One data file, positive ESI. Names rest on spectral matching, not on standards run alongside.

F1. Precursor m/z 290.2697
242.2487 : 100 "C15H32NO+ (loss of CH4O2)"; 88.0763 : 39 "C4H10NO+"; 290.2679 : 30 "C16H36NO3+ precursor"; 243.2515 : 21; 272.2577 : 13 "C16H34NO2+ (loss of H2O)"; 118.0844 : 13; 81.0698 : 6 "C6H9+"
Interpretation: Tentative composition C16H36NO3+. Observed at 5.6 min.
Possible structures for C16H36NO3 [M]+ (probability): dodecyl-hydroxy-bis(2-hydroxyethyl)azanium, CCCCCCCCCCCC[N+](O)(CCO)CCO (0.43); not listed (0.57)

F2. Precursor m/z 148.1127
132.0815 : 100 "C9H10N+ (loss of CH4)"; 148.1127 : 45 "C10H14N+ precursor"; 133.0880 : 33; 117.0571 : 7; 131.0736 : 4; 146.0975 : 3; 106.0650 : 2; 134.0923 : 2; 118.0619 : 2; 130.0660 : 1
Interpretation: C10H14N+; most likely C10H13N as [M+H]+. No structure assigned. Observed at 3.2 min.
Possible structures for C10H13N [M+H]+ (probability): Actinidine, Cc1cncc2c1CCC2C (0.22); not listed (0.78)

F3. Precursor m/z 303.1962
161.0966 : 100 "C11H13O+ (loss of C8H14O2)"; 227.1442 : 40 "C16H19O+ (loss of C3H8O2)"; 267.1753 : 35 "C19H23O+ (loss of 2 H2O)"; 209.1317 : 25; 225.1646 : 24 "C17H21+ (loss of C2H6O3)"; 183.1159 : 24; 105.0696 : 23 "C8H9+ (loss of C11H18O3)"; 185.0974 : 23 "C13H13O+ (loss of C6H14O2)"; 185.1341 : 23 "C14H17+ (loss of C5H10O3)"; 169.1032 : 23; 93.0712 : 22 "C7H9+"; 285.1875 : 22 "C19H25O2+ (loss of H2O)"; 239.1797 : 20 "C18H23+ (loss of CH2O2 + H2O)"; 157.0998 : 20; 119.0860 : 20 "C9H11+ (loss of C10H16O3)"; 159.1201 : 19; 145.1014 : 19 "C11H13+ (loss of C8H14O3)"; 131.0863 : 18 "C10H11+ (loss of C9H16O3)"; 143.0847 : 18; 159.0818 : 17 "C11H11O+ (loss of C8H16O2)"; 180.1008 : 17; 121.0637 : 17
Interpretation: Composition C19H27O3+; not identified further. Observed at 5.4 min.

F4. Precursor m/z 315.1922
315.1920 : 100 "C15H27N2O5+ precursor"; 138.1281 : 36 "C9H16N+ (loss of C6H11NO5)"; 152.1444 : 29 "C10H18N+ (loss of C5H9NO5)"; 150.1281 : 27 "C10H16N+ (loss of C5H11NO5)"; 269.1855 : 24 "C14H25N2O3+ (loss of CH2O2)"; 225.1588 : 18; 297.1820 : 16 "C15H25N2O4+ (loss of H2O)"; 169.1716 : 11 "C10H21N2+ (loss of C5H6O5)"; 251.1742 : 11; 179.1549 : 8 "C11H19N2+ (loss of C4H8O5)"; 270.1878 : 5; 150.9815 : 4; 124.1124 : 4 "C8H14N+ (loss of C7H13NO5)"; 131.0378 : 4; 151.1305 : 4; 299.1997 : 3; 84.9632 : 3
Interpretation: C15H27N2O5+; most likely C15H26N2O5 as [M+H]+. No structure assigned. Observed at 0.7 min.

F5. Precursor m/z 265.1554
145.0290 : 100 "C9H5O2+ (loss of C5H16N2O)"; 177.0557 : 88 "C10H9O3+ (loss of C4H12N2)"; 120.0815 : 68; 117.0345 : 25 "C8H5O+ (loss of C6H16N2O2)"; 149.0609 : 18 "C9H9O2+ (loss of C5H12N2O)"; 103.0541 : 15 "C8H7+ (loss of C6H14N2O3)"; 146.0302 : 11; 178.0560 : 8; 144.0837 : 7; 129.1037 : 5; 89.0407 : 5; 86.0961 : 4; 134.0341 : 4; 130.0885 : 4; 163.0409 : 4; 72.0820 : 4 "C4H10N+ (loss of C10H11NO3)"; 124.0720 : 4
Interpretation: Level 3: C14H20N2O3 | [M+H]+ | Feruloylputrescine or isomer | COc1cc(C=CC(=O)NCCCCN)ccc1O. Class: Phenylpropanoids and polyketides > Cinnamic acids and derivatives. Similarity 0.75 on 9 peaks. Observed at 3.2 min.

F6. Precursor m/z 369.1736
253.1957 : 100; 145.1013 : 57 "C11H13+"; 159.1178 : 46 "C12H15+"; 351.1642 : 27 "C19H27O4S+ (loss of H2O)"; 147.1159 : 23; 157.1010 : 22 "C12H13+"; 171.1186 : 19 "C13H15+ (loss of C6H14O5S)"; 271.2070 : 18 "C19H27O+ (loss of H2O4S)"; 213.1656 : 14 "C16H21+ (loss of C3H8O5S)"; 197.1330 : 14 "C15H17+ (loss of C4H12O5S)"; 211.1500 : 14 "C16H19+ (loss of C3H10O5S)"; 105.0704 : 12 "C8H9+"; 143.0838 : 12; 91.0560 : 11; 149.1327 : 11 "C11H17+"; 254.1924 : 10; 161.1324 : 10; 148.1198 : 10; 135.1170 : 10; 160.1230 : 10; 133.1019 : 9 "C10H13+"; 155.0841 : 9
Interpretation: Formula C19H28O5S, ion [M+H]+. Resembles dehydroepiandrosterone sulfate (CC12CCC3C(CC=C4CC(OS(=O)(=O)O)CCC43C)C1CCC2=O) but not peak for peak; possibly an isomer. Belongs to Lipids and lipid-like molecules > Steroids and steroid derivatives. Observed at 4.6 min.

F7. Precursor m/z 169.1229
95.0860 : 100 "C7H11+ (loss of C3H6O2)"; 81.0705 : 23 "C6H9+ (loss of C4H8O2)"; 67.0546 : 11 "C5H7+ (loss of C5H10O2)"; 93.0709 : 11 "C7H9+ (loss of C3H8O2)"; 123.1171 : 7 "C9H15+ (loss of CH2O2)"; 79.0549 : 7 "C6H7+ (loss of C4H10O2)"; 96.0892 : 6; 91.0553 : 4 "C7H7+ (loss of C3H10O2)"; 84.9609 : 3; 82.0742 : 2; 94.0759 : 1; 124.1199 : 1; 105.0691 : 1; 65.0395 : 1; 80.0624 : 1
Interpretation: C10H17O2+; most likely C10H16O2 as [M+H]+. No structure assigned. Observed at 5.1 min.
Possible structures for C10H16O2 [M+H]+ (probability): 3,6-dimethyl-octahydro-1-benzofuran-2-one, CC1CCC2C(C1)OC(=O)C2C (0.25); Iridomyrmecin, CC1CCC2C(C)C(=O)OCC12 (0.13); 2-[(1R)-4-methylcyclohex-3-en-1-yl]propanoic acid, CC1=CCC(C(C)C(=O)O)CC1 (0.03); CC(C)=CCC1CC(C)C(=O)O1 (in silico) (0.03); not listed (0.56)

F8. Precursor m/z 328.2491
292.2286 : 100 "C18H30NO2+ (loss of 2 H2O)"; 310.2379 : 98 "C18H32NO3+ (loss of H2O)"; 147.1185 : 25 "C11H15+ (loss of C7H19NO4)"; 293.2341 : 23; 93.0702 : 20 "C7H9+"; 121.1015 : 15 "C9H13+"; 311.2421 : 15; 91.0545 : 12 "C7H7+"; 81.0705 : 12 "C6H9+"; 119.0867 : 11 "C9H11+"; 133.1010 : 10 "C10H13+ (loss of C8H21NO4)"; 162.1257 : 9; 107.0845 : 9; 79.0556 : 8 "C6H7+"; 97.0644 : 8 "C6H9O+"; 145.1028 : 8 "C11H13+ (loss of C7H21NO4)"; 95.0848 : 7 "C7H11+"; 213.1616 : 7; 149.0950 : 7; 249.1876 : 6 "C16H25O2+ (loss of C2H9NO2)"; 135.1172 : 6 "C10H15+ (loss of C8H19NO4)"; 131.0845 : 6
Interpretation: Composition C18H34NO4+; not identified further. Observed at 5.5 min.

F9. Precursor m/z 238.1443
178.1228 : 100 "C11H16NO+ (loss of C2H4O2)"; 136.1131 : 17 "C9H14N+ (loss of C4H6O3)"; 148.0765 : 13 "C9H10NO+ (loss of C4H10O2)"; 238.1437 : 10 "C13H20NO3+ precursor"; 179.1268 : 9; 109.0645 : 7 "C7H9O+ (loss of C6H11NO2)"; 150.1283 : 5 "C10H16N+ (loss of C3H4O3)"; 137.0972 : 5 "C9H13O+ (loss of C4H7NO2)"; 149.0797 : 4; 119.0862 : 4 "C9H11+ (loss of C4H9NO3)"; 91.0567 : 4; 107.0734 : 3; 108.0807 : 3; 94.0645 : 2; 121.0892 : 2; 162.0928 : 2; 120.0855 : 2; 115.0071 : 2; 105.0701 : 2; 109.1029 : 2; 135.1079 : 2; 180.1336 : 2
Interpretation: C13H20NO3+; most likely C13H19NO3 as [M+H]+. No structure assigned. Observed at 5.4 min.

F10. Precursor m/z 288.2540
252.2334 : 100 "C16H30NO+ (loss of 2 H2O)"; 270.2430 : 30 "C16H32NO2+ (loss of H2O)"; 253.2392 : 23; 121.0145 : 16; 81.0707 : 9 "C6H9+"; 153.0008 : 8; 224.2401 : 8; 137.0079 : 7; 93.0700 : 6 "C7H9+ (loss of C9H25NO3)"; 133.1007 : 6 "C10H13+ (loss of C6H21NO3)"; 119.0865 : 6 "C9H11+ (loss of C7H23NO3)"; 122.0142 : 6; 171.0146 : 6; 107.0883 : 5; 219.0740 : 5; 95.0860 : 5 "C7H11+ (loss of C9H23NO3)"; 69.0703 : 5 "C5H9+"; 201.0598 : 5; 131.0035 : 4; 145.1017 : 4 "C11H13+ (loss of C5H21NO3)"; 159.1178 : 4; 186.9286 : 4
Interpretation: C16H34NO3+; most likely C16H33NO3 as [M+H]+. No structure assigned. Observed at 4.8 min.

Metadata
Species: Acinonyx jubatus
Mass spectrometer: maXis
Run details: method: C18 positive ESI maXis; health: healthy; material: feces; time: Pre-transition; treatment: diet change to new meat diet
Dataset: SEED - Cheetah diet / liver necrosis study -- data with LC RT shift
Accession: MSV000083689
